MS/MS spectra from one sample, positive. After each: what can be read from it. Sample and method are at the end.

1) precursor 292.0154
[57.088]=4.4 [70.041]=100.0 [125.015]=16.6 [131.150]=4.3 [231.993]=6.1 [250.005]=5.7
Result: C10H11KN3O3S+; most likely C10H11N3O3S as [M+K]+. No structure assigned. This ion alone may not settle the call. Confidence 0.92. Retention time: 2.8 min.
Peak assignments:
m/z 250.005 C8H9KN3O2S+
m/z 231.993 C8H7KN3OS+

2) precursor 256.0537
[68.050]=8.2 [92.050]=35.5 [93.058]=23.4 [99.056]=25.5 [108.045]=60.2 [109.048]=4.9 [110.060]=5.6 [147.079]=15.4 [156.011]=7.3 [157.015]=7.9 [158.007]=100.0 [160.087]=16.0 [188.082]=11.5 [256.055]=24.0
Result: Formula only (level 4): C13H9N3OS, [M+H]+. Retention time: 2.8 min.
Peak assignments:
m/z 256.055 precursor
m/z 108.045 C6H6NO+
m/z 92.050 C6H6N+

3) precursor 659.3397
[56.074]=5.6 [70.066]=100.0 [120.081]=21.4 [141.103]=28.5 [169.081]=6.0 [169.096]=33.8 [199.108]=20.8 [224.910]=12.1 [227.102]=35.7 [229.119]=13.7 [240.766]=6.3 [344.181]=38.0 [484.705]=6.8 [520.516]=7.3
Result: C32H47N6O9+; most likely C32H46N6O9 as [M+H]+. No structure assigned. Likely class: Carboxylic acids and derivatives. Confidence 0.97. Retention time: 2.9 min.
Chance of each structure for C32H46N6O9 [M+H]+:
CC(N)C(=O)N1CCCC1C(=O)NC(Cc1ccccc1)C(=O)N1CCCC1C(=O)NC(CCC(=O)O)C(=O)NC(C(=O)O)C(C)C (in silico), p=0.24
other, p=0.76
Peak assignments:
m/z 344.181 C13H24N6O5+•
m/z 227.102 C10H15N2O4+
m/z 199.108 C9H15N2O3+
m/z 169.096 C8H13N2O2+
m/z 141.103 C7H13N2O+
m/z 120.081 C8H10N+
m/z 70.066 C4H8N+

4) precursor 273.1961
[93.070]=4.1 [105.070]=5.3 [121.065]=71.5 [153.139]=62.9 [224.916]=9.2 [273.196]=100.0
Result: Ion formula C17H25N2O+; adduct and structure open. Confidence 0.99. Retention time: 2.9 min.
Peak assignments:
m/z 273.196 precursor
m/z 153.139 C9H17N2+
m/z 121.065 C8H9O+
m/z 105.070 C8H9+
m/z 93.070 C7H9+

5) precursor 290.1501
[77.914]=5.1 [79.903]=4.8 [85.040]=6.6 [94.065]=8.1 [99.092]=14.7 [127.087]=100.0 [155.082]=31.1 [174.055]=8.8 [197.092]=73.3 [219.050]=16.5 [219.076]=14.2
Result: Ion formula C15H20N3O3+; adduct and structure open. Confidence 0.96. Retention time: 3.0 min.
Peak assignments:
m/z 219.076 C11H11N2O3+
m/z 197.092 C9H13N2O3+
m/z 174.055 C10H8NO2+
m/z 155.082 C7H11N2O2+
m/z 127.087 C6H11N2O+
m/z 99.092 C5H11N2+
m/z 94.065 C6H8N+
m/z 85.040 C3H5N2O+

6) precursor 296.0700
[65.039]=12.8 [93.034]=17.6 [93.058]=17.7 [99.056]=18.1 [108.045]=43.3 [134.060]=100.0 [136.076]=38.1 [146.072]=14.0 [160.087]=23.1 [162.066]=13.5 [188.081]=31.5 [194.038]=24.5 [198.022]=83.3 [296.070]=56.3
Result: [M+H]+ of Acetyl-sulfamethoxazole (C12H13N3O4S); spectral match. CC(=O)Nc1ccc(S(=O)(=O)Nc2cc(C)on2)cc1. Retention time: 3.1 min.
Peak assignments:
m/z 296.070 precursor
m/z 198.022 C8H8NO3S+
m/z 194.038 C8H8N3OS+
m/z 188.081 C10H10N3O+
m/z 162.066 C8H8N3O+
m/z 160.087 C9H10N3+
m/z 146.072 C8H8N3+
m/z 136.076 C8H10NO+
m/z 134.060 C8H8NO+
m/z 108.045 C6H6NO+
m/z 99.056 C4H7N2O+
m/z 93.058 C6H7N+•
m/z 93.034 C6H5O+
m/z 65.039 C5H5+

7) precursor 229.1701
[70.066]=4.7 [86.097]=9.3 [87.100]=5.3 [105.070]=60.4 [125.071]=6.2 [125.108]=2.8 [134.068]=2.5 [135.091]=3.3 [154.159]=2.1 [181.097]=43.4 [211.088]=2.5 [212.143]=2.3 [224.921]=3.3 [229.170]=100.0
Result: Ion formula C15H21N2+; adduct and structure open. Confidence 0.94. Retention time: 3.1 min.
Peak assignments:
m/z 229.170 precursor
m/z 135.091 C8H11N2+
m/z 125.108 C7H13N2+
m/z 105.070 C8H9+
m/z 86.097 C5H12N+
m/z 70.066 C4H8N+

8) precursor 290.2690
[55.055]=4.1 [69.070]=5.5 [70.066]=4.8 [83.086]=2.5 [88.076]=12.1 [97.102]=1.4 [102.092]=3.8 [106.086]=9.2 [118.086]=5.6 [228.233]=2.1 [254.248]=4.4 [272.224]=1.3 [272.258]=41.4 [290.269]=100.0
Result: C16H36NO3+; most likely C16H35NO3 as [M+H]+. No structure assigned. Confidence 0.99. Retention time: 3.1 min.
Chance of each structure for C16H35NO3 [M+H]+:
1-[bis(2-hydroxyethyl)amino]dodecan-2-ol, CCCCCCCCCCC(O)CN(CCO)CCO, p=0.14
other, p=0.86
Peak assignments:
m/z 290.269 precursor
m/z 272.258 C16H34NO2+
m/z 254.248 C16H32NO+
m/z 228.233 C14H30NO+
m/z 118.086 C5H12NO2+
m/z 106.086 C4H12NO2+
m/z 102.092 C5H12NO+
m/z 88.076 C4H10NO+
m/z 83.086 C6H11+
m/z 70.066 C4H8N+
m/z 69.070 C5H9+
m/z 55.055 C4H7+

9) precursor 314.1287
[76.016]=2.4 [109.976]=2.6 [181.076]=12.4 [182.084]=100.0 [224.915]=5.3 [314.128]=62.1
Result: C20H16N3O+; most likely C20H15N3O as [M+H]+. No structure assigned. Confidence 0.73. Retention time: 3.3 min.
Chance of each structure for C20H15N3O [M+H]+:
3-(9H-pyrido[3,4-b]indol-1-ylmethyl)-1,3-dihydroindol-2-one, O=C1Nc2ccccc2C1Cc1nccc2c1[nH]c1ccccc12, p=0.27
O=C1c2[nH]c3c(ccc4cccnc43)c2CCN1c1ccccc1, p=0.07
other, p=0.66
Peak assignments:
m/z 314.128 precursor
m/z 182.084 C12H10N2+•
m/z 181.076 C12H9N2+

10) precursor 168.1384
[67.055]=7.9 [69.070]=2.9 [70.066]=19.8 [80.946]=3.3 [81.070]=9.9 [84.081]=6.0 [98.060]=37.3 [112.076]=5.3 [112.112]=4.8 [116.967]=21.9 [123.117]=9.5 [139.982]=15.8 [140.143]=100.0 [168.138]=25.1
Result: Ion formula C10H18NO+; adduct and structure open. Confidence 1.00. Retention time: 3.3 min.
Peak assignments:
m/z 168.138 precursor
m/z 140.143 C9H18N+
m/z 123.117 C9H15+
m/z 112.112 C7H14N+
m/z 112.076 C6H10NO+
m/z 98.060 C5H8NO+
m/z 84.081 C5H10N+
m/z 81.070 C6H9+
m/z 70.066 C4H8N+
m/z 67.055 C5H7+

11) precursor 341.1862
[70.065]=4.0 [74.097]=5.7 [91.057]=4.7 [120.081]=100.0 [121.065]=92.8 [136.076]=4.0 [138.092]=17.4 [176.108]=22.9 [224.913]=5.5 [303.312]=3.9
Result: C20H25N2O3+; most likely C20H24N2O3 as [M+H]+. No structure assigned. Confidence 0.84. Retention time: 3.6 min.
Chance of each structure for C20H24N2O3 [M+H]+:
CCC(=O)NC(Cc1ccccc1)C(=O)NCCc1ccc(O)cc1 (in silico), p=0.20
other, p=0.80
Peak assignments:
m/z 176.108 C11H14NO+
m/z 138.092 C8H12NO+
m/z 121.065 C8H9O+
m/z 120.081 C8H10N+
m/z 74.097 C4H12N+
m/z 70.065 C4H8N+

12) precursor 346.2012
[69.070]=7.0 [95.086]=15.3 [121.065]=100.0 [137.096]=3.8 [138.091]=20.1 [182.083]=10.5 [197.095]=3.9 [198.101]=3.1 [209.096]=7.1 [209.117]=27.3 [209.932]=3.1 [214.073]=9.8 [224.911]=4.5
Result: Ion formula C20H28NO4+; adduct and structure open. Confidence 1.00. Retention time: 3.7 min.
Peak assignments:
m/z 209.117 C12H17O3+
m/z 138.091 C8H12NO+
m/z 121.065 C8H9O+
m/z 95.086 C7H11+
m/z 69.070 C5H9+

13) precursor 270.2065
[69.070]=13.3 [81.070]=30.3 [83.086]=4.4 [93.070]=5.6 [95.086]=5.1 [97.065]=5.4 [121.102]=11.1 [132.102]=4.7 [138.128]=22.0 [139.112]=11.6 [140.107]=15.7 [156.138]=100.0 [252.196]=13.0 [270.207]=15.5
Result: Ion formula C15H28NO3+; adduct and structure open. Confidence 1.00. Retention time: 3.8 min.
Peak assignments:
m/z 270.207 precursor
m/z 252.196 C15H26NO2+
m/z 156.138 C9H18NO+
m/z 140.107 C8H14NO+
m/z 139.112 C9H15O+
m/z 138.128 C9H16N+
m/z 132.102 C6H14NO2+
m/z 121.102 C9H13+
m/z 97.065 C6H9O+
m/z 95.086 C7H11+
m/z 93.070 C7H9+
m/z 83.086 C6H11+
m/z 81.070 C6H9+
m/z 69.070 C5H9+

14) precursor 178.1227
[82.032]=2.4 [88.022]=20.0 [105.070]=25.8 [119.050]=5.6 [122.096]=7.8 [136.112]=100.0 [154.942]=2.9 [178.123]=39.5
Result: C11H16NO+; most likely C11H15NO as [M+H]+. No structure assigned. Confidence 0.96. Retention time: 3.8 min.
Peak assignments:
m/z 178.123 precursor
m/z 136.112 C9H14N+
m/z 122.096 C8H12N+
m/z 119.050 C8H7O+
m/z 105.070 C8H9+

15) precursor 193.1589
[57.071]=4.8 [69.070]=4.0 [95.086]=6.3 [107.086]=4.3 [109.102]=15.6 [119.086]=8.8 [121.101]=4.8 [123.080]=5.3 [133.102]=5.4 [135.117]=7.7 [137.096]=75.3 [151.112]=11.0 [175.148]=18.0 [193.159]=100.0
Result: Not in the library, but it fragments like Cashmeran (CC1C(C)(C)C2=C(C(=O)CCC2)C1(C)C) offset by -14.0157 = -CH2. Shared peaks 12, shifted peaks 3. That gives C13H20O ([M+H]+). Reads as one CH2 fewer (demethylated form or lower homolog). Treat the relationship as a lead only. Retention time: 4.0 min.
Peak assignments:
m/z 193.159 precursor
m/z 175.148 C13H19+
m/z 151.112 C10H15O+
m/z 137.096 C9H13O+
m/z 135.117 C10H15+
m/z 133.102 C10H13+
m/z 123.080 C8H11O+
m/z 121.101 C9H13+
m/z 119.086 C9H11+
m/z 109.102 C8H13+
m/z 107.086 C8H11+
m/z 95.086 C7H11+
m/z 69.070 C5H9+

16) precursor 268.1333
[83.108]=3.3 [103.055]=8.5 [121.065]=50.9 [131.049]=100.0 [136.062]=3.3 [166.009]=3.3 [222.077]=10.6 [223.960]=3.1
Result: Ion formula C17H18NO2+; adduct and structure open. Likely class: Cinnamic acids and derivatives. Confidence 1.00. Retention time: 4.1 min.
Peak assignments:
m/z 131.049 C9H7O+
m/z 121.065 C8H9O+
m/z 103.055 C8H7+

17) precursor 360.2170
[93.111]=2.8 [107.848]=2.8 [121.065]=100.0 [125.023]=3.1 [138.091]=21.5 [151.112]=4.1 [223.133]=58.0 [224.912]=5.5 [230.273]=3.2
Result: Ion formula C21H30NO4+; adduct and structure open. Confidence 1.00. Retention time: 4.1 min.
Peak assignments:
m/z 223.133 C13H19O3+
m/z 151.112 C10H15O+
m/z 138.091 C8H12NO+
m/z 121.065 C8H9O+

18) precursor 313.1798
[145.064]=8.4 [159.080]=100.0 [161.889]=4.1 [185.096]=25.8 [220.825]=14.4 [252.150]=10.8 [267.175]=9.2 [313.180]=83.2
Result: Ion formula C20H25O3+; adduct and structure open. Likely class: Prenol lipids. Confidence 1.00. Retention time: 4.3 min.
Peak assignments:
m/z 313.180 precursor
m/z 267.175 C19H23O+
m/z 185.096 C13H13O+
m/z 159.080 C11H11O+
m/z 145.064 C10H9O+

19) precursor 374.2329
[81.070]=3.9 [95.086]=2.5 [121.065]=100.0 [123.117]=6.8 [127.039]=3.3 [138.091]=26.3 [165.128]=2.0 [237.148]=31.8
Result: Ion formula C22H32NO4+; adduct and structure open. Confidence 1.00. Retention time: 4.4 min.
Peak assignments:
m/z 237.148 C14H21O3+
m/z 138.091 C8H12NO+
m/z 123.117 C9H15+
m/z 121.065 C8H9O+

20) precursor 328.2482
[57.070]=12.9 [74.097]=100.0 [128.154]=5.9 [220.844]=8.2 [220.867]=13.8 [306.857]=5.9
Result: Ion formula C18H34NO4+; adduct and structure open. Confidence 0.93. Retention time: 4.5 min.
Peak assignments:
m/z 74.097 C4H12N+
m/z 57.070 C4H9+

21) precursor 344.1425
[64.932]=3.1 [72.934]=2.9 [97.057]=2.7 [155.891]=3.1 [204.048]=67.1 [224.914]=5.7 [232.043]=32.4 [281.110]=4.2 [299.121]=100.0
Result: Best ion formula, uncertain: C18H22N3O2S+. Confidence 0.52. Retention time: 4.8 min.
Peak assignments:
m/z 299.121 C17H19N2OS+
m/z 281.110 C17H17N2S+
m/z 232.043 C12H10NO2S+
m/z 204.048 C11H10NOS+

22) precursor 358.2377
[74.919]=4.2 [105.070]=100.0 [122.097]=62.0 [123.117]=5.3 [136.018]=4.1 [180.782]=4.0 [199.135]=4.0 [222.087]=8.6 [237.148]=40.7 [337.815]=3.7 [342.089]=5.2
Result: Ion formula C22H32NO3+; adduct and structure open. Confidence 0.98. Retention time: 4.9 min.
Peak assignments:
m/z 123.117 C9H15+
m/z 122.097 C8H12N+
m/z 105.070 C8H9+

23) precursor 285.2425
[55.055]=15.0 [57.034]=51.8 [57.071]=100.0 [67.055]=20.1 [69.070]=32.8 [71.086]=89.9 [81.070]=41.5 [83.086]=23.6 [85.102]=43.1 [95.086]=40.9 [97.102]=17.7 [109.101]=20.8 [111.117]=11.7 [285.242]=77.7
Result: Ion formula C17H33O3+; adduct and structure open. Confidence 1.00. Retention time: 5.2 min.
Peak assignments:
m/z 285.242 precursor
m/z 111.117 C8H15+
m/z 109.101 C8H13+
m/z 97.102 C7H13+
m/z 95.086 C7H11+
m/z 85.102 C6H13+
m/z 83.086 C6H11+
m/z 81.070 C6H9+
m/z 71.086 C5H11+
m/z 69.070 C5H9+
m/z 67.055 C5H7+
m/z 57.071 C4H9+
m/z 57.034 C3H5O+
m/z 55.055 C4H7+

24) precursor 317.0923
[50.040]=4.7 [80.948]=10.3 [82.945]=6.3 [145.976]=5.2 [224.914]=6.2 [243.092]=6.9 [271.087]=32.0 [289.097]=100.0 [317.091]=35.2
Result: C19H13N2O3+; most likely C19H12N2O3 as [M+H]+. No structure assigned. Confidence 0.98. Retention time: 5.2 min.
Chance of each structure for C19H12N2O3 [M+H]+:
1-benzoyl-9H-pyrido[3,4-b]indole-3-carboxylic acid, O=C(O)c1cc2c([nH]c3ccccc32)c(C(=O)c2ccccc2)n1, p=0.44
O=Cc1c2[nH]c3ccc(O)cc3c2cc2[nH]c3ccc(O)cc3c12, p=0.07
O=Cc1c2[nH]c3ccc(O)cc3c2cc2[nH]c3c(O)cccc3c12, p=0.07
O=Cc1c2[nH]c3c(O)cccc3c2cc2[nH]c3ccc(O)cc3c12, p=0.05
other, p=0.37
Peak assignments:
m/z 317.091 precursor
m/z 289.097 C18H13N2O2+
m/z 271.087 C18H11N2O+
m/z 243.092 C17H11N2+

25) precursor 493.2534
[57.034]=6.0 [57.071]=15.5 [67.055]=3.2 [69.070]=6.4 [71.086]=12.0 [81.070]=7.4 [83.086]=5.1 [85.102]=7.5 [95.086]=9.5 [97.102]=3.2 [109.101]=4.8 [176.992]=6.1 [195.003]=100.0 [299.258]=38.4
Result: [M+Na]+ of LPG 15:0, C21H43O9P. Confidence 0.92. Retention time: 5.4 min.
Peak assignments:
m/z 299.258 C18H35O3+
m/z 195.003 C3H9NaO6P+
m/z 176.992 C3H7NaO5P+
m/z 109.101 C8H13+
m/z 95.086 C7H11+
m/z 85.102 C6H13+
m/z 83.086 C6H11+
m/z 81.070 C6H9+
m/z 71.086 C5H11+
m/z 69.070 C5H9+
m/z 57.071 C4H9+
m/z 57.034 C3H5O+

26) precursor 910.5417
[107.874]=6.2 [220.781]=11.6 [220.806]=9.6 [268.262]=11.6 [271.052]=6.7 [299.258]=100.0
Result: Not annotated. Retention time: 5.4 min.

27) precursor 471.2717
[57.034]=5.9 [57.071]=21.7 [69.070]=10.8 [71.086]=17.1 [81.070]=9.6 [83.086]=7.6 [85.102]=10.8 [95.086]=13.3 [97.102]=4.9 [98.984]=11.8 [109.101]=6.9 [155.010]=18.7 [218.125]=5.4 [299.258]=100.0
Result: [M+H]+ of LPG 15:0, C21H43O9P. Confidence 0.94. Retention time: 5.4 min.
Peak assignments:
m/z 299.258 C18H35O3+
m/z 155.010 C3H8O5P+
m/z 109.101 C8H13+
m/z 98.984 H4O4P+
m/z 97.102 C7H13+
m/z 95.086 C7H11+
m/z 85.102 C6H13+
m/z 83.086 C6H11+
m/z 81.070 C6H9+
m/z 71.086 C5H11+
m/z 69.070 C5H9+
m/z 57.071 C4H9+
m/z 57.034 C3H5O+

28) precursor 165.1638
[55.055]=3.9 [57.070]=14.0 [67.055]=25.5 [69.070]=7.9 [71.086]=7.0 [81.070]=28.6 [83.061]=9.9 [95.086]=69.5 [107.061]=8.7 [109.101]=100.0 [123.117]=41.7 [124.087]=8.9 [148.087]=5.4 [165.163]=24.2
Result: Ion formula C12H21+; adduct and structure open. Confidence 1.00. Retention time: 5.5 min.
Peak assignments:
m/z 165.163 precursor
m/z 123.117 C9H15+
m/z 109.101 C8H13+
m/z 95.086 C7H11+
m/z 81.070 C6H9+
m/z 71.086 C5H11+
m/z 69.070 C5H9+
m/z 67.055 C5H7+
m/z 57.070 C4H9+

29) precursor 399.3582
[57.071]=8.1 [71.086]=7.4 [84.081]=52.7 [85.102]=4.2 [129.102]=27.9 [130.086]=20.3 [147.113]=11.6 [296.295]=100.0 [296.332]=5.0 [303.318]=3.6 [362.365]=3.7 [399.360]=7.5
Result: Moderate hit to Lys-C17:0, CCCCCCCCCCCCCCCCC(=O)NC(CCCCN)C(=O)O; C23H46N2O3 as [M+H]+. The formula is firmer than the structure. Branching and double-bond position are not determined by this spectrum. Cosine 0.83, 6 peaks. Retention time: 5.6 min.
Peak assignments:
m/z 399.360 precursor
m/z 296.295 C19H38NO+
m/z 147.113 C6H15N2O2+
m/z 130.086 C6H12NO2+
m/z 129.102 C6H13N2O+
m/z 85.102 C6H13+
m/z 84.081 C5H10N+

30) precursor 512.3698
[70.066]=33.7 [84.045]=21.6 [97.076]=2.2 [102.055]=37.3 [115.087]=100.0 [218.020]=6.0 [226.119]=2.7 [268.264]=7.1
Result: Ion formula C27H50N3O6+; adduct and structure open. Likely class: Carboxylic acids and derivatives. Confidence 0.94. Retention time: 5.6 min.
Peak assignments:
m/z 268.264 C17H34NO+
m/z 115.087 C5H11N2O+
m/z 102.055 C4H8NO2+
m/z 84.045 C4H6NO+
m/z 70.066 C4H8N+

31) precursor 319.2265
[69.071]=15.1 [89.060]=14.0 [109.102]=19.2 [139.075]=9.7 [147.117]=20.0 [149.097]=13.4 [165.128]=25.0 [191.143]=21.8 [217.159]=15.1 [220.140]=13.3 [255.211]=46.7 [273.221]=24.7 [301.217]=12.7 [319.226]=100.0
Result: Ion formula C20H31O3+; adduct and structure open. Confidence 1.00. Retention time: 5.7 min.
Peak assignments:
m/z 319.226 precursor
m/z 301.217 C20H29O2+
m/z 273.221 C19H29O+
m/z 255.211 C19H27+
m/z 217.159 C15H21O+
m/z 191.143 C13H19O+
m/z 165.128 C11H17O+
m/z 149.097 C10H13O+
m/z 147.117 C11H15+
m/z 139.075 C8H11O2+
m/z 109.102 C8H13+
m/z 69.071 C5H9+

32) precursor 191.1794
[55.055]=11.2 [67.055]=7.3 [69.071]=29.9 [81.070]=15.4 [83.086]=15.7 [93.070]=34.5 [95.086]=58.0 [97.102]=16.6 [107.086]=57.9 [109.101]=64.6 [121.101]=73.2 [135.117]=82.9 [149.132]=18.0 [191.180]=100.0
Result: Ion formula C14H23+; adduct and structure open. Confidence 1.00. Retention time: 5.8 min.
Peak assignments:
m/z 191.180 precursor
m/z 149.132 C11H17+
m/z 135.117 C10H15+
m/z 121.101 C9H13+
m/z 109.101 C8H13+
m/z 107.086 C8H11+
m/z 97.102 C7H13+
m/z 95.086 C7H11+
m/z 93.070 C7H9+
m/z 83.086 C6H11+
m/z 81.070 C6H9+
m/z 69.071 C5H9+
m/z 67.055 C5H7+
m/z 55.055 C4H7+

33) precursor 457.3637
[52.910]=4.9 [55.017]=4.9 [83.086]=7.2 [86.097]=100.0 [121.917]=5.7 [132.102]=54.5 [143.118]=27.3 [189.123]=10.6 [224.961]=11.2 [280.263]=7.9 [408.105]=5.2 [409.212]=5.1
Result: C25H49N2O5+; most likely C25H48N2O5 as [M+H]+. No structure assigned. Confidence 0.75. Retention time: 6.0 min.
Peak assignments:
m/z 280.263 C18H34NO+
m/z 189.123 C8H17N2O3+
m/z 143.118 C7H15N2O+
m/z 132.102 C6H14NO2+
m/z 86.097 C5H12N+
m/z 83.086 C6H11+

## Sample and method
Source: Bacillus subtilis
Instrument: Q Exactive HF
Preparation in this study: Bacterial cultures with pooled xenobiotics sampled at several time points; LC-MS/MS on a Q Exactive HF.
This injection: time: time point 8; method: Q Exactive HF
Dataset: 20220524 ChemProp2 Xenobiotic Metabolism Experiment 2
